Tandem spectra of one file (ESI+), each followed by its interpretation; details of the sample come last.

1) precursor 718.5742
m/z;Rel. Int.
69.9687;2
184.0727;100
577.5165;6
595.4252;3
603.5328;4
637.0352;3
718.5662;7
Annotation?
ether phosphatidylcholine; PC O-32:1; C40H80NO7P; [M+H]+.
Fragment ions: 184.0727 = C5H15NO4P+; 577.5165 = C37H69O4+; 603.5328 = C39H71O4+; 718.5662 = C40H81NO7P+ precursor

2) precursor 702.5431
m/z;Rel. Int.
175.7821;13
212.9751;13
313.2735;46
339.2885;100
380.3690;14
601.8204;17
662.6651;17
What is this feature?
Composition C39H77NO7P+; not identified further. Class: Glycerophospholipids. Estimated probability 0.94.
Fragment ions: 313.2735 = C19H37O3+; 339.2885 = C21H39O3+

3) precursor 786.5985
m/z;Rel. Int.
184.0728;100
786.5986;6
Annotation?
Fragments are those of a phosphatidylcholine. Mass fits PC 36:2, C44H84NO8P, as [M+H]+. Only the total of carbons and double bonds is known.
Fragment ions: 184.0728 = C5H15NO4P+; 786.5986 = C44H85NO8P+ precursor

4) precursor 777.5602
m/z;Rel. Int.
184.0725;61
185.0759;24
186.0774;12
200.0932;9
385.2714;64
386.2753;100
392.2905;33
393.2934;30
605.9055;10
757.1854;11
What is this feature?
No annotation.

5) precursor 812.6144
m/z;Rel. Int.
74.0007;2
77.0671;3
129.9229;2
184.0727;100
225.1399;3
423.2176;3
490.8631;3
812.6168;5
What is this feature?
Lipid: PC 38:3 (C46H86NO8P, [M+H]+).
Fragment ions: 184.0727 = C5H15NO4P+; 812.6168 = C46H87NO8P+ precursor

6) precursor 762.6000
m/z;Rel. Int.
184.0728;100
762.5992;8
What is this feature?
Likely formula C42H84NO8P ([M+H]+, ion C42H85NO8P+). Class: Glycerophospholipids. Estimated probability 0.99.
Fragment ions: 184.0728 = C5H15NO4P+; 762.5992 = C42H85NO8P+ precursor

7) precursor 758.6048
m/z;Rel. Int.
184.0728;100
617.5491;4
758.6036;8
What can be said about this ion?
Likely formula C43H84NO7P ([M+H]+, ion C43H85NO7P+). Class: Glycerophospholipids. Estimated probability 0.98.
Fragment ions: 184.0728 = C5H15NO4P+; 617.5491 = C40H73O4+; 758.6036 = C43H85NO7P+ precursor

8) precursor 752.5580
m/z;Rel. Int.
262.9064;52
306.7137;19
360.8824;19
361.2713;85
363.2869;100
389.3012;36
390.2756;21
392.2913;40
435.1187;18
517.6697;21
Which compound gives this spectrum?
Composition C43H79NO7P+; not identified further. Class: Glycerophospholipids. Estimated probability 0.98.
Fragment ions: 361.2713 = C23H37O3+; 363.2869 = C23H39O3+; 390.2756 = C20H41NO4P+; 392.2913 = C20H43NO4P+

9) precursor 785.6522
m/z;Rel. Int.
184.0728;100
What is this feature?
SM 40:2;O2, C45H89N2O6P, [M+H]+; sphingomyelin by its class-specific fragments.
Fragment ions: 184.0728 = C5H15NO4P+

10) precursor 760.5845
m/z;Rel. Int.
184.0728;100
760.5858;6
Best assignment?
Likely formula C42H82NO8P ([M+H]+, ion C42H83NO8P+). Class: Glycerophospholipids. Estimated probability 0.91.
Fragment ions: 184.0728 = C5H15NO4P+; 760.5858 = C42H83NO8P+ precursor

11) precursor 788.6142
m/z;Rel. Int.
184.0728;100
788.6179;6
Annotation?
Likely formula C44H86NO8P ([M+H]+, ion C44H87NO8P+). Class: Glycerophospholipids. Estimated probability 0.94.
Fragment ions: 184.0728 = C5H15NO4P+; 788.6179 = C44H87NO8P+ precursor

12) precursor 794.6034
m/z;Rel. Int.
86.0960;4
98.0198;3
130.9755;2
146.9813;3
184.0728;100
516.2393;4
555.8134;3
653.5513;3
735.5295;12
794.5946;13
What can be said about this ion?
Composition C44H86NNaO7P+; not identified further. Class: Glycerophospholipids. Another ion of the same compound would help confirm this. Estimated probability 0.94.
Fragment ions: 86.0960 = C5H12N+; 735.5295 = C41H77NaO7P+ (C3H9N lost); 794.5946 = C44H86NNaO7P+ precursor

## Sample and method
Source: Homo sapiens
Mass spectrometer: Thermo Q Exactive Orbitrap
Preparation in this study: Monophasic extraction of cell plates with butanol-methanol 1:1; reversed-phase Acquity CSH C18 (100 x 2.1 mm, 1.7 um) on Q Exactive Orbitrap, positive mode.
Strain: CWR22res
Extract: butanol-methanol 1:1
Genotype: empty vector control
Material: prostate cancer cells
Sample: condition: CWR22res_EV
Study: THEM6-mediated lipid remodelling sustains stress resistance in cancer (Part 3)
